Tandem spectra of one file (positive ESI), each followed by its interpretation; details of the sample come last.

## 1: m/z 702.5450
702.549 = 512 C39H77NO7P+ precursor / 699.950 = 30 / 699.460 = 36 / 698.948 = 71 / 562.526 = 42 / 561.520 = 212 / 462.302 = 62 C23H45NO6P+ / 438.295 = 52 / 390.281 = 69 C20H41NO4P+ / 365.272 = 35 / 364.261 = 237 C18H39NO4P+ / 340.297 = 107 / 339.291 = 1000 C21H39O3+ / 339.223 = 48 / 314.284 = 113 / 313.275 = 260 C19H37O3+ / 279.270 = 95 C19H35O+ / 266.284 = 37 / 184.075 = 64 C5H15NO4P+ / 149.134 = 52 C11H17+ / 123.123 = 34 / 97.103 = 38 / 87.043 = 32
Interpretation: Composition C39H77NO7P+; not identified further. (p = 0.96). RT 10.0 min.

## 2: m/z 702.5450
702.547 = 940 C39H77NO7P+ precursor / 700.509 = 35 / 699.459 = 126 / 698.966 = 52 / 562.538 = 133 C33H73NO3P+ (C6H4O4 lost) / 561.520 = 275 / 551.297 = 34 / 462.301 = 85 C23H45NO6P+ / 462.263 = 47 C22H41NO7P+ / 461.113 = 35 / 436.272 = 61 / 391.276 = 40 / 390.280 = 72 C20H41NO4P+ / 365.267 = 179 / 364.383 = 30 / 364.264 = 365 / 341.299 = 43 / 340.292 = 251 / 339.291 = 1000 C21H39O3+ / 314.281 = 130 / 313.275 = 380 C19H37O3+ / 313.236 = 40 / 311.263 = 47 / 308.297 = 41 C20H38NO+ / 284.293 = 35 / 279.268 = 53 C19H35O+ / 266.289 = 107 C18H36N+ / 265.254 = 56 C18H33O+ / 247.244 = 54 C18H31+ / 247.197 = 31 / 184.074 = 48 C5H15NO4P+ / 167.147 = 44 / 135.119 = 94 C10H15+ / 121.104 = 34 / 95.089 = 96 / 83.086 = 56 C6H11+
Interpretation: [M+H]+ of PE O-34:2, C39H76NO7P. (p = 0.92). RT 10.0 min.

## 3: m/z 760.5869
760.588 = 227 C42H83NO8P+ precursor / 758.570 = 85 / 185.077 = 48 / 184.075 = 1000 C5H15NO4P+ / 125.002 = 48 C2H6O4P+
Interpretation: Level 3: PC 34:1 | C42H82NO8P | [M+H]+. Sum composition; the individual chains are not resolved. RT 10.0 min.

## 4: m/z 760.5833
760.584 = 217 C42H83NO8P+ precursor / 758.569 = 92 / 185.078 = 63 / 184.075 = 1000 / 125.001 = 71 C2H6O4P+
Interpretation: Likely formula C42H82NO8P ([M+H]+, ion C42H83NO8P+). (p = 0.96). RT 10.1 min.

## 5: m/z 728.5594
728.558 = 78 C41H79NO7P+ precursor / 587.545 = 40 / 390.283 = 44 / 339.292 = 132 C21H39O3+ / 185.077 = 33 / 184.075 = 1000 / 125.001 = 31
Interpretation: Composition C41H79NO7P+; not identified further. (p = 0.98). RT 10.1 min.

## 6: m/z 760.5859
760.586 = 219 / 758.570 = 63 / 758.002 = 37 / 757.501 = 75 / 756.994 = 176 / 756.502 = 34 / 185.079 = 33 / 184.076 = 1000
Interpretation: PC 34:1, C42H82NO8P, [M+H]+; phosphatidylcholine by its class-specific fragments. RT 10.1 min.

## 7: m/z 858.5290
858.527 = 581 C46H78NNaO10P+ precursor / 856.682 = 42 / 856.574 = 60 / 856.483 = 65 / 855.571 = 141 / 855.504 = 61 / 854.573 = 145 / 854.491 = 48 / 772.492 = 32 / 674.516 = 45 / 673.517 = 146 / 652.519 = 31 / 651.554 = 90 / 600.510 = 112 / 599.506 = 267 / 581.482 = 32 / 567.372 = 38 / 443.221 = 43 / 441.301 = 191 / 284.007 = 32 / 249.037 = 38 / 208.000 = 440 C3H8NNaO6P+ / 206.059 = 36 / 185.081 = 39 / 184.075 = 1000 / 161.992 = 41 / 125.001 = 74 / 120.969 = 32 / 109.098 = 32 / 95.091 = 36
Interpretation: Composition C46H78NNaO10P+; not identified further. Another ion of the same compound would help confirm this. (p = 0.95). RT 10.1 min.

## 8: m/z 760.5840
760.590 = 216 C42H83NO8P+ precursor / 758.572 = 47 / 757.998 = 54 / 757.498 = 130 / 756.993 = 271 / 756.492 = 59 / 185.079 = 81 / 184.076 = 1000 / 125.001 = 50 C2H6O4P+
Interpretation: Level 3: PC 34:1 | C42H82NO8P | [M+H]+. RT 10.2 min.

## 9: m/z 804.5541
804.553 = 344 C46H79NO8P+ precursor / 800.557 = 34 / 494.323 = 32 / 186.084 = 31 / 185.076 = 39 / 184.075 = 1000 / 125.001 = 80 C2H6O4P+
Interpretation: Level 3: PC 38:7 | C46H78NO8P | [M+H]+. Only the total of carbons and double bonds is known. RT 10.2 min.

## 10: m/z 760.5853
760.591 = 195 C42H83NO8P+ precursor / 758.573 = 72 / 757.997 = 40 / 757.495 = 106 / 757.000 = 199 / 756.488 = 47 / 184.075 = 1000 C5H15NO4P+ / 125.000 = 35
Interpretation: Lipid: PC 34:1 (C42H82NO8P, [M+H]+). Only the total of carbons and double bonds is known. RT 10.3 min.

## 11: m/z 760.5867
760.588 = 200 C42H83NO8P+ precursor / 758.575 = 54 / 757.497 = 89 / 756.996 = 225 / 756.496 = 63 / 623.497 = 33 / 185.078 = 81 / 184.075 = 1000 C5H15NO4P+
Interpretation: [M+H]+ of PC 34:1, C42H82NO8P (rule-based lipid annotation). RT 10.3 min.

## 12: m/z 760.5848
760.587 = 432 C42H83NO8P+ precursor / 758.568 = 116 / 757.505 = 53 / 756.991 = 145 / 756.496 = 44 / 623.503 = 70 / 185.077 = 85 / 184.075 = 1000 C5H15NO4P+ / 125.001 = 41 C2H6O4P+
Interpretation: [M+H]+ of PC 34:1, C42H82NO8P (rule-based lipid annotation). Only the total of carbons and double bonds is known. RT 10.3 min.

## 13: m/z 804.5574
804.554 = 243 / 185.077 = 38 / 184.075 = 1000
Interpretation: phosphatidylcholine; PC 38:7; C46H78NO8P; [M+H]+. RT 10.3 min.

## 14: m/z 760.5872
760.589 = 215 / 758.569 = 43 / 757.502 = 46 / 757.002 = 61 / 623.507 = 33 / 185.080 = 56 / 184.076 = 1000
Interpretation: PC 34:1, C42H82NO8P, [M+H]+; phosphatidylcholine by its class-specific fragments. RT 10.4 min.

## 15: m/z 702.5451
702.541 = 801 C39H77NO7P+ precursor / 699.970 = 51 / 698.954 = 129 / 684.541 = 43 C39H75NO6P+ (H2O lost) / 683.572 = 187 / 682.568 = 330 / 563.535 = 52 / 562.545 = 117 / 561.527 = 268 C37H69O3+ (C2H8NO4P lost) / 521.511 = 107 C38H65+ (CH12NO7P lost) / 520.519 = 150 / 462.302 = 82 C23H45NO6P+ / 390.279 = 44 C20H41NO4P+ / 390.245 = 46 C19H37NO5P+ / 365.280 = 70 / 364.262 = 361 C18H39NO4P+ / 340.295 = 152 / 339.290 = 1000 C21H39O3+ / 314.274 = 45 C18H36NO3+ / 313.277 = 367 C19H37O3+ / 311.274 = 54 C23H35+ / 311.250 = 63 / 282.282 = 166 C18H36NO+ / 279.266 = 120 / 266.286 = 88 C18H36N+ / 265.274 = 135 / 264.270 = 564 C18H34N+ / 256.263 = 72 C16H34NO+ / 252.273 = 45 C17H34N+ / 184.075 = 310 C5H15NO4P+ / 172.082 = 45 / 135.120 = 42 C10H15+ / 121.101 = 52 C9H13+ / 109.104 = 81 / 97.103 = 55 C7H13+ / 81.074 = 64
Interpretation: Composition C39H77NO7P+; not identified further. (p = 0.99). RT 10.4 min.

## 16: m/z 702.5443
702.542 = 259 C39H77NO7P+ precursor / 698.951 = 67 / 562.534 = 48 C33H73NO3P+ (C6H4O4 lost) / 561.526 = 111 C37H69O3+ (C2H8NO4P lost) / 390.288 = 45 / 364.266 = 87 / 340.292 = 55 / 339.293 = 226 C21H39O3+ / 314.284 = 31 / 313.277 = 88 C19H37O3+ / 265.253 = 31 / 184.075 = 1000
Interpretation: Composition C39H77NO7P+; not identified further. (p = 0.96). RT 10.6 min.

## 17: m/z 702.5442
702.542 = 159 C39H77NO7P+ precursor / 699.459 = 38 / 698.951 = 41 / 561.525 = 62 C37H69O3+ (C2H8NO4P lost) / 364.266 = 59 / 340.299 = 63 / 339.291 = 201 C21H39O3+ / 313.277 = 63 C19H37O3+ / 184.075 = 1000 C5H15NO4P+ / 125.002 = 42 C2H6O4P+
Interpretation: Composition C39H77NO7P+; not identified further. (p = 0.96). RT 10.6 min.

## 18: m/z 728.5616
728.558 = 253 C41H79NO7P+ precursor / 725.543 = 43 / 587.543 = 70 C39H71O3+ (C2H8NO4P lost) / 542.496 = 45 C36H64NO2+ (C5H15O5P lost) / 462.296 = 40 / 390.278 = 120 / 340.296 = 103 / 339.291 = 430 C21H39O3+ / 262.256 = 77 C18H32N+ / 185.081 = 33 / 184.075 = 1000 C5H15NO4P+ / 125.001 = 33
Interpretation: Composition C41H79NO7P+; not identified further. Likely class: Glycerophospholipids. (p = 0.98). RT 10.7 min.

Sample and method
MS platform: maXis
Run type: pooled QC
Title: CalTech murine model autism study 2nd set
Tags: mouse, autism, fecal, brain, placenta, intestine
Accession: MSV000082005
